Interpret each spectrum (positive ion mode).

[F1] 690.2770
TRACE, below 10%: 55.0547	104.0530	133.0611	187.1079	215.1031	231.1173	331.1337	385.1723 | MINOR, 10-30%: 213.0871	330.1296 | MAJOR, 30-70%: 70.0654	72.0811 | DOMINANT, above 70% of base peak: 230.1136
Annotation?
Composition C27H44N7O12S+; not identified further. (p = 0.98). Elutes at 121 s.
Peak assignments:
330.1296: C13H20N3O7+
230.1136: C9H16N3O4+
215.1031: C9H15N2O4+
213.0871: C9H13N2O4+
133.0611: C4H9N2O3+
72.0811: C4H10N+
70.0654: C4H8N+

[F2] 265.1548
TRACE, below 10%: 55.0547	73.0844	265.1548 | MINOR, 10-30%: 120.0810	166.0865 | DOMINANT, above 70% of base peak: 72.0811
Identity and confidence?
Putatively Valylphenylalanine (C14H20N2O3, [M+H]+): CC(C)C(N)C(=O)NC(Cc1ccccc1)C(=O)O. Class: Organic acids and derivatives > Carboxylic acids and derivatives. Elutes at 125 s.
Peak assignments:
265.1548: C14H21N2O3+ (precursor)
166.0865: C9H12NO2+ from *NC(Cc1ccccc1)C(=O)O
120.0810: C8H10N+ phenylalanine immonium
72.0811: C4H10N+ valine immonium
55.0547: C4H7+

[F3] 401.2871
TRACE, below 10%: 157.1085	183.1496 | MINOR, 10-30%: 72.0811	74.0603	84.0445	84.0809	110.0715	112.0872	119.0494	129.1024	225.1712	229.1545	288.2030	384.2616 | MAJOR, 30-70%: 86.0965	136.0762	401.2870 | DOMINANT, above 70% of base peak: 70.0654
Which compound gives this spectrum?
Ion C18H37N6O4+, likely [M+H]+ of C18H36N6O4; structure open. Likely class: Polypeptides. (p = 0.95). Elutes at 125 s.
Peak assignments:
401.2870: C18H37N6O4+ (precursor)
384.2616: C18H34N5O4+ loss of NH3
288.2030: C12H26N5O3+
229.1545: C11H21N2O3+
225.1712: C11H21N4O+
183.1496: C10H19N2O+
157.1085: C6H13N4O+
136.0762: C8H10NO+
129.1024: C6H13N2O+
119.0494: C8H7O+
112.0872: C5H10N3+
110.0715: C5H8N3+
86.0965: C5H12N+
84.0809: C5H10N+
84.0445: C4H6NO+
74.0603: C3H8NO+
72.0811: C4H10N+
70.0654: C4H8N+

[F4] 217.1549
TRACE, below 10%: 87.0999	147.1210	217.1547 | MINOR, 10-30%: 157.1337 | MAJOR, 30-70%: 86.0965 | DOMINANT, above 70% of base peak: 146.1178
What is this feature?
Ion C10H21N2O3+, likely [M+H]+ of C10H20N2O3; structure open. Likely class: Carboxylic acids and derivatives. (p = 0.99). Elutes at 126 s.
Peak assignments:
217.1547: C10H21N2O3+ (precursor)
157.1337: C8H17N2O+ loss of C2H4O2
146.1178: C7H16NO2+ loss of C3H5NO
86.0965: C5H12N+

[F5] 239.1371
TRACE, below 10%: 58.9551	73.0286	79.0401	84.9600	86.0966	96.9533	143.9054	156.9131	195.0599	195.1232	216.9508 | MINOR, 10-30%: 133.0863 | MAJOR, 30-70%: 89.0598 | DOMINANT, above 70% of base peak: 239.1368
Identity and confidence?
Ion C10H20N2NaO3+, likely [M+Na]+ of C10H20N2O3; structure open. Another ion of the same compound would help confirm this. (p = 0.92). Elutes at 126 s.
Peak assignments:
239.1368: C10H20N2NaO3+ (precursor)
133.0863: C6H13O3+
89.0598: C4H9O2+
86.0966: C5H12N+
73.0286: C3H5O2+

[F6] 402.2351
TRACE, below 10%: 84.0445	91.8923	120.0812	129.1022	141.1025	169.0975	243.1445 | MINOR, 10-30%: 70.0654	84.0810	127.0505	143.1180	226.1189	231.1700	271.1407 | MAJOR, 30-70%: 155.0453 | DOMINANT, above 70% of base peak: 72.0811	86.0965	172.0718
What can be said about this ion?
Ion C17H32N5O6+, likely [M+H]+ of C17H31N5O6; structure open. (p = 0.98). Elutes at 131 s.
Peak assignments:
271.1407: C11H19N4O4+
231.1700: C11H23N2O3+
226.1189: C10H16N3O3+
172.0718: C6H10N3O3+
169.0975: C8H13N2O2+
155.0453: C6H7N2O3+
143.1180: C7H15N2O+
141.1025: C7H13N2O+
129.1022: C6H13N2O+
127.0505: C5H7N2O2+
120.0812: C8H10N+
86.0965: C5H12N+
84.0810: C5H10N+
84.0445: C4H6NO+
72.0811: C4H10N+
70.0654: C4H8N+

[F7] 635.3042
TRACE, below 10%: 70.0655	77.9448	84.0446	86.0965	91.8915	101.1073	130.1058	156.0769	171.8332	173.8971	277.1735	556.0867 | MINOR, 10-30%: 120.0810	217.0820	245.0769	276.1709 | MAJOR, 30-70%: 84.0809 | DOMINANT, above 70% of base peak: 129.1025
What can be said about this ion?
Ion C29H43N6O10+, likely [M+H]+ of C29H42N6O10; structure open. Likely class: Polypeptides. (p = 0.96). Elutes at 132 s.
Peak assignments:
276.1709: C15H22N3O2+
245.0769: C9H13N2O6+
217.0820: C8H13N2O5+
129.1025: C6H13N2O+
120.0810: C8H10N+
86.0965: C5H12N+
84.0809: C5H10N+
70.0655: C4H8N+
Ranked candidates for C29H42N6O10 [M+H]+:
NCCCCC(NC(=O)C(Cc1ccccc1)NC(=O)C(CCC(=O)O)NC(=O)C(N)CC(=O)O)C(=O)N1CCCC1C(=O)O (in silico) (20%)
not listed (80%)

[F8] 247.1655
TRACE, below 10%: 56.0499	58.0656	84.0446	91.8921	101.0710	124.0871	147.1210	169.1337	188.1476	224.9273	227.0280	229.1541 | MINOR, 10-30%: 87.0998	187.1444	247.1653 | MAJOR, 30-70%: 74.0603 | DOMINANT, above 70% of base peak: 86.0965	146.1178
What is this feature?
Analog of Thr-Ile (CCC(C)C(NC(=O)C(N)C(C)O)C(=O)O); mass difference +14.0157, +CH2. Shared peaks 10, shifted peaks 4. Likely C11H22N2O4, observed as [M+H]+. Likely change: one more CH2 (methylated form or homolog). The scaffold is a hypothesis. Elutes at 133 s.
Peak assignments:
247.1653: C11H23N2O4+ (precursor)
229.1541: C11H21N2O3+ loss of H2O
187.1444: C9H19N2O2+ loss of C2H4O2
169.1337: C9H17N2O+ loss of C2H6O3
146.1178: C7H16NO2+
101.0710: C4H9N2O+
86.0965: C5H12N+
84.0446: C4H6NO+
74.0603: C3H8NO+
58.0656: C3H8N+
56.0499: C3H6N+

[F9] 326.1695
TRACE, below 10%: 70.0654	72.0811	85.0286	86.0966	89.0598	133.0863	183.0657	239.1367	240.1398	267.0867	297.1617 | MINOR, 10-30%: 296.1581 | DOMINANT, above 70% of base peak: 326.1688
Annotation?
Ion C13H25N3NaO5+, likely [M+Na]+ of C13H25N3O5; structure open. (p = 0.93). Elutes at 134 s.
Peak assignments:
326.1688: C13H25N3NaO5+ (precursor)
296.1581: C12H23N3NaO4+ loss of CH2O
239.1367: C10H20N2NaO3+ loss of C3H5NO2
183.0657: C9H11O4+
133.0863: C6H13O3+
89.0598: C4H9O2+
86.0966: C5H12N+
85.0286: C4H5O2+
70.0654: C4H8N+

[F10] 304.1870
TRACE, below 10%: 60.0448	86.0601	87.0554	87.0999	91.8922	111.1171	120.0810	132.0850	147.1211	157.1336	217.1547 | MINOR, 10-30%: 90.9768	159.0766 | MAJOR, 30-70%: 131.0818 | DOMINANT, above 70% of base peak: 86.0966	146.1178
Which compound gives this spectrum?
Ion C13H26N3O5+, likely [M+H]+ of C13H25N3O5; structure open. Likely class: Polypeptides. (p = 0.98). Elutes at 135 s.
Peak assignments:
217.1547: C10H21N2O3+ loss of C3H5NO2
159.0766: C6H11N2O3+
146.1178: C7H16NO2+
131.0818: C5H11N2O2+
87.0554: C3H7N2O+
86.0966: C5H12N+
60.0448: C2H6NO+

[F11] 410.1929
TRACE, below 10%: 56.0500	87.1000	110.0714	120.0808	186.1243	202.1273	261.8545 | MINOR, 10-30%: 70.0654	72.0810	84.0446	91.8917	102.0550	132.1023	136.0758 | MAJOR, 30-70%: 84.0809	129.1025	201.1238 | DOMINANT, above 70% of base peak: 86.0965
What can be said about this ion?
Ion C19H28N3O7+, likely [M+H]+ of C19H27N3O7; structure open. Likely class: Polypeptides. (p = 0.94). Elutes at 141 s.
Peak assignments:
201.1238: C9H17N2O3+
186.1243: C8H16N3O2+
136.0758: C8H10NO+
132.1023: C6H14NO2+
129.1025: C6H13N2O+
120.0808: C8H10N+
110.0714: C5H8N3+
102.0550: C4H8NO2+
86.0965: C5H12N+
84.0809: C5H10N+
84.0446: C4H6NO+
72.0810: C4H10N+
70.0654: C4H8N+
56.0500: C3H6N+

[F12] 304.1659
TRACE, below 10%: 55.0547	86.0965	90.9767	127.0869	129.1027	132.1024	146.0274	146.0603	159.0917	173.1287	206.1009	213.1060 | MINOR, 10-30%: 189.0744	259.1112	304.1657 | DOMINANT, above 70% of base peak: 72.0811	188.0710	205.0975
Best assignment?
Neutral formula C16H21N3O3 ([M+H]+); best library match Val-trp, SMILES CC(C)C(N)C(=O)NC(Cc1c[nH]c2ccccc12)C(=O)O. Belongs to Organic acids and derivatives / Carboxylic acids and derivatives. Elutes at 143 s.
Peak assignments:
304.1657: C16H22N3O3+ (precursor)
205.0975: C11H13N2O2+ from *NC(Cc1c[nH]c2ccccc12)C(=O)O
188.0710: C11H10NO2+ from *C(Cc1c[nH]c2ccccc12)C(=O)O
173.1287: C8H17N2O2+
159.0917: C10H11N2+ tryptophan immonium
146.0603: C9H8NO+
129.1027: C6H13N2O+
127.0869: C6H11N2O+
86.0965: C5H12N+
72.0811: C4H10N+ valine immonium
55.0547: C4H7+

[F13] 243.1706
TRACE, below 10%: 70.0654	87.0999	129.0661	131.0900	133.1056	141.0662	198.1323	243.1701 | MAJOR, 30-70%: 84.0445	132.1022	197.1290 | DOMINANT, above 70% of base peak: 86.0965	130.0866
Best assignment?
Best ion formula, uncertain: C12H23N2O3+. (p = 0.83). Elutes at 143 s.
Peak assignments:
243.1701: C12H23N2O3+ (precursor)
197.1290: C10H17N2O2+ loss of C2H6O
132.1022: C6H14NO2+
130.0866: C6H12NO2+
86.0965: C5H12N+
84.0445: C4H6NO+
70.0654: C4H8N+

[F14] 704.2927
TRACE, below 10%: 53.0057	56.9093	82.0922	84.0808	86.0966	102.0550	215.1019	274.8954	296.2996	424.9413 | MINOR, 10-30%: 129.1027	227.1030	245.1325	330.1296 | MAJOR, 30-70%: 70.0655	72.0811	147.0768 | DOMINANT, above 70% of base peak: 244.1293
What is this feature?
Ion C28H46N7O12S+, likely [M+H]+ of C28H45N7O12S; structure open. Likely class: Carboxylic acids and derivatives. (p = 0.96). Elutes at 143 s.
Peak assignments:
330.1296: C13H20N3O7+
244.1293: C10H18N3O4+
227.1030: C10H15N2O4+
147.0768: C5H11N2O3+
129.1027: C6H13N2O+
102.0550: C4H8NO2+
86.0966: C5H12N+
84.0808: C5H10N+
72.0811: C4H10N+
70.0655: C4H8N+

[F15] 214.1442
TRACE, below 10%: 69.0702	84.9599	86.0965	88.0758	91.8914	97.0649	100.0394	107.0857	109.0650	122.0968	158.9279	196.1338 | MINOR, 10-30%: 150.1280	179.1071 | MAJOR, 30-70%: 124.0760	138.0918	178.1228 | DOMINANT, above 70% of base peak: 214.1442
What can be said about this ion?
Composition C11H20NO3+; not identified further. (p = 0.99). Elutes at 144 s.
Peak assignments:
214.1442: C11H20NO3+ (precursor)
196.1338: C11H18NO2+ loss of H2O
179.1071: C11H15O2+ loss of H2O + NH3
178.1228: C11H16NO+ loss of 2 H2O
150.1280: C10H16N+ loss of CH2O2 + H2O
138.0918: C8H12NO+ loss of C3H8O2
124.0760: C7H10NO+ loss of C4H10O2
122.0968: C8H12N+ loss of C3H8O3
109.0650: C7H9O+
107.0857: C8H11+
100.0394: C4H6NO2+
97.0649: C6H9O+
88.0758: C4H10NO+
86.0965: C5H12N+
69.0702: C5H9+

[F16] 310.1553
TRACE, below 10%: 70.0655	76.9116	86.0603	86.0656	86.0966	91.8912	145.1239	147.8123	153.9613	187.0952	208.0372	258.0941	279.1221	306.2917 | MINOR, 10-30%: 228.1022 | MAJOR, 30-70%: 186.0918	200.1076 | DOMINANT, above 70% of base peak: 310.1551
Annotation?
Ion C18H20N3O2+, likely [M+H]+ of C18H19N3O2; structure open. (p = 0.99). Elutes at 146 s.
Peak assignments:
310.1551: C18H20N3O2+ (precursor)
228.1022: C14H14NO2+ loss of C4H6N2
200.1076: C13H14NO+
186.0918: C12H12NO+
86.0966: C5H12N+
86.0603: C4H8NO+
70.0655: C4H8N+
Ranked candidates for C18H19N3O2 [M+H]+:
Cc1nccn1CC1CCc2c(c3cc(O)ccc3n2C)C1=O (29%)
Cc1nccn1CC1CCc2c(c3ccc(O)cc3n2C)C1=O (23%)
Cc1nccn1CC1CCc2c(c3cccc(O)c3n2C)C1=O (19%)
Cc1nccn1CC1CCc2c(c3c(O)cccc3n2C)C1=O (in silico) (3%)
not listed (26%)

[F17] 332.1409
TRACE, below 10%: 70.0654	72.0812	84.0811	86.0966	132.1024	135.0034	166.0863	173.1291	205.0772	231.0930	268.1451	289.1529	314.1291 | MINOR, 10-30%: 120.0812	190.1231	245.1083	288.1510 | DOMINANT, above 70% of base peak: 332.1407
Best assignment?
Ion C17H19FN3O3+, likely [M+H]+ of C17H18FN3O3; structure open. Likely class: Quinolines and derivatives. (p = 1.00). Elutes at 150 s.
Peak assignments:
332.1407: C17H19FN3O3+ (precursor)
288.1510: C16H19FN3O+ loss of CO2
166.0863: C9H12NO2+
132.1024: C6H14NO2+
86.0966: C5H12N+
84.0811: C5H10N+
72.0812: C4H10N+
70.0654: C4H8N+

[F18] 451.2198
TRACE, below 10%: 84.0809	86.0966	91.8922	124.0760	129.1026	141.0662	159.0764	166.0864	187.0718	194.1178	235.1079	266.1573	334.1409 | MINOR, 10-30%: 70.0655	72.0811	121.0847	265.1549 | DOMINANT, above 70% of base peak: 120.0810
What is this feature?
Ion C21H31N4O7+, likely [M+H]+ of C21H30N4O7; structure open. Likely class: Polypeptides. (p = 0.96). Elutes at 150 s.
Peak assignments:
265.1549: C14H21N2O3+
235.1079: C12H15N2O3+
194.1178: C11H16NO2+
187.0718: C7H11N2O4+
166.0864: C9H12NO2+
159.0764: C6H11N2O3+
141.0662: C6H9N2O2+
120.0810: C8H10N+
86.0966: C5H12N+
72.0811: C4H10N+
70.0655: C4H8N+
Ranked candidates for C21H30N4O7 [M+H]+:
CC(N)C(=O)NC(CC(=O)O)C(=O)NC(Cc1ccccc1)C(=O)NC(C(=O)O)C(C)C (in silico) (18%)
not listed (82%)

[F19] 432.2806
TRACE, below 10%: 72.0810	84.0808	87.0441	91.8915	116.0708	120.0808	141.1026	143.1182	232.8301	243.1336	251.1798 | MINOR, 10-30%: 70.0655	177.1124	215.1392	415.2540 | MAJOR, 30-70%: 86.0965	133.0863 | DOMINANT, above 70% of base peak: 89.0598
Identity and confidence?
Composition C18H42NO10+; not identified further. Likely class: Organooxygen compounds. (p = 1.00). Elutes at 151 s.
Peak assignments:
415.2540: C18H39O10+ loss of NH3
177.1124: C8H17O4+
133.0863: C6H13O3+
89.0598: C4H9O2+
87.0441: C4H7O2+

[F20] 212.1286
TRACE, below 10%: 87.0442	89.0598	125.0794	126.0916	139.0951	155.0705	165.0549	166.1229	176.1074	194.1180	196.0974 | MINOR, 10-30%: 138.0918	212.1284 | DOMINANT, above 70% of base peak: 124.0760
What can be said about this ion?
Composition C11H18NO3+; not identified further. (p = 0.99). Elutes at 152 s.
Peak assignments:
212.1284: C11H18NO3+ (precursor)
194.1180: C11H16NO2+ loss of H2O
176.1074: C11H14NO+ loss of 2 H2O
166.1229: C10H16NO+ loss of CH2O2
138.0918: C8H12NO+ loss of C3H6O2
126.0916: C7H12NO+ loss of C4H6O2
124.0760: C7H10NO+ loss of C4H8O2

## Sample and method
Organism or sample type: Homo sapiens
Acquired on: Q Exactive
Preparation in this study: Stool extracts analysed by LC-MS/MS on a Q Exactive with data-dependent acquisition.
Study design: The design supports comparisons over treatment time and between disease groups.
Sample: clinical group: ulcerative colitis; time: week 0; material: feces
Project: Untargeted Metabolomics Samples UCSD
